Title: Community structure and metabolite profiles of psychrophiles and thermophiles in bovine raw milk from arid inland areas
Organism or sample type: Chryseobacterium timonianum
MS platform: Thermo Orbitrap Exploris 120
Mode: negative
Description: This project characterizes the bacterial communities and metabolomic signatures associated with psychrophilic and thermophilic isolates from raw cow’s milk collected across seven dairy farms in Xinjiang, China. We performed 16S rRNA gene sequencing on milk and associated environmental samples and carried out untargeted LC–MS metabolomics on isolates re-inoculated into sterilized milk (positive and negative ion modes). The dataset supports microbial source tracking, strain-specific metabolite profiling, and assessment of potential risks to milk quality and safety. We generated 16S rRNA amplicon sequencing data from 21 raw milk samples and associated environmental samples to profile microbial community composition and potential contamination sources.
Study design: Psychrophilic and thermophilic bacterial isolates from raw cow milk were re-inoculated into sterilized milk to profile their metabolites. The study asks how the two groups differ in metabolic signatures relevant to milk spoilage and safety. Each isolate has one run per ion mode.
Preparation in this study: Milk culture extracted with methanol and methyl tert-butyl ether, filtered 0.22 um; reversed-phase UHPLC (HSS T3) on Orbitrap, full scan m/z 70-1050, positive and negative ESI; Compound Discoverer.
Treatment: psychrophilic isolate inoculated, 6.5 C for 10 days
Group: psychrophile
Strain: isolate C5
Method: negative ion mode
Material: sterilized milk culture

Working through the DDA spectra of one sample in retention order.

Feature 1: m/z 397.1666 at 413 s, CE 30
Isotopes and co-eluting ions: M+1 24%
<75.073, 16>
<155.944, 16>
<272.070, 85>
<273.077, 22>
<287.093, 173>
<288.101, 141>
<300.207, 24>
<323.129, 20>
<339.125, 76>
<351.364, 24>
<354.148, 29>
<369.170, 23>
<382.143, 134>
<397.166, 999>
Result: Ion formula probably C23H25O6-. (p = 0.90).
Peak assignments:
397.166 C23H25O6- precursor
382.143 C22H22O6-•
354.148 C21H22O5-•
339.125 C20H19O5-
323.129 C20H19O4-
288.101 C16H16O5-•
287.093 C16H15O5-
273.077 C15H13O5-
272.070 C15H12O5-•

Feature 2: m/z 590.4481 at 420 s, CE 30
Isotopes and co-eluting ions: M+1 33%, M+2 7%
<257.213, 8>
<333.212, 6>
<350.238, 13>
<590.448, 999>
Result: Likely formula C32H65NO6S ([M-H]-, ion C32H64NO6S-). Class: Fatty Acyls. (p = 0.95).
Peak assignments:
590.448 C32H64NO6S- precursor
350.238 C17H36NO4S-
333.212 C17H33O4S-
257.213 C15H29O3-
Structure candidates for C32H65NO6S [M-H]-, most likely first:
CC(C)CCCCCCCCCCCC(O)C(CS(=O)(=O)O)NC(=O)C(O)CCCCCCCCCCC(C)C: 0.44
CCCCCCCCCCCCCCC(O)C(CS(=O)(=O)O)NC(=O)C(O)CCCCCCCCCCCCC: 0.23
other: 0.33

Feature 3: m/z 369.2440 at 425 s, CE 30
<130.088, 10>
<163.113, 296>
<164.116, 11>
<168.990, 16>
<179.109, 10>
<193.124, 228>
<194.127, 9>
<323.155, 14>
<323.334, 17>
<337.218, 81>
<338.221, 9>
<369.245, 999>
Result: Likely formula C24H34O3 ([M-H]-, ion C24H33O3-). Class: Benzene and substituted derivatives. (p = 0.99).
Peak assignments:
369.245 C24H33O3- precursor
337.218 C23H29O2-
193.124 C12H17O2-
163.113 C11H15O-

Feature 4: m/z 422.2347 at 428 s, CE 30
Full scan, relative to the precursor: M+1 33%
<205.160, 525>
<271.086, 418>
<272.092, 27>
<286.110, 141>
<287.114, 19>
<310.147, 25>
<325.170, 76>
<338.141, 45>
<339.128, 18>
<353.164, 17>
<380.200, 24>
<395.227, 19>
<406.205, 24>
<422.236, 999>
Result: Ion formula probably C26H32NO4-. (p = 0.74).
Peak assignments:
422.236 C26H32NO4- precursor
406.205 C25H28NO4-
338.141 C20H20NO4-
325.170 C20H23NO3-•
310.147 C19H20NO3-
286.110 C16H16NO4-
271.086 C15H13NO4-•
205.160 C14H21O-

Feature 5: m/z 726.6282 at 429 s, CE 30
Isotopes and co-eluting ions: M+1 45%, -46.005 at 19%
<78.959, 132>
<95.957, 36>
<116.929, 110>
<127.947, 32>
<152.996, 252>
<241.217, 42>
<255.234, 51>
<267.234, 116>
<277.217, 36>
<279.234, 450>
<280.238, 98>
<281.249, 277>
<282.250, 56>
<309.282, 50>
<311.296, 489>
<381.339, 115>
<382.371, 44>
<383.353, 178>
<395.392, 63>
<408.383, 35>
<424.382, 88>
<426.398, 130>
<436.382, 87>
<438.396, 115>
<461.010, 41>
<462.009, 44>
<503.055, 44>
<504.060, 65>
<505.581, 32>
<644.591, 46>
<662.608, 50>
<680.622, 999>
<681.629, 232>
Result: Ion formula C43H84NO7-; adduct and structure open. Class: Sphingolipids. (p = 1.00).
Peak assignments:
680.622 C42H82NO5-
662.608 C42H80NO4-
438.396 C27H52NO3-
436.382 C27H50NO3-
426.398 C26H52NO3-
424.382 C26H50NO3-
395.392 C26H51O2-
383.353 C24H47O3-
382.371 C24H48NO2-
381.339 C24H45O3-
311.296 C20H39O2-
309.282 C20H37O2-
281.249 C18H33O2-
279.234 C18H31O2-
267.234 C17H31O2-
255.234 C16H31O2-
241.217 C15H29O2-
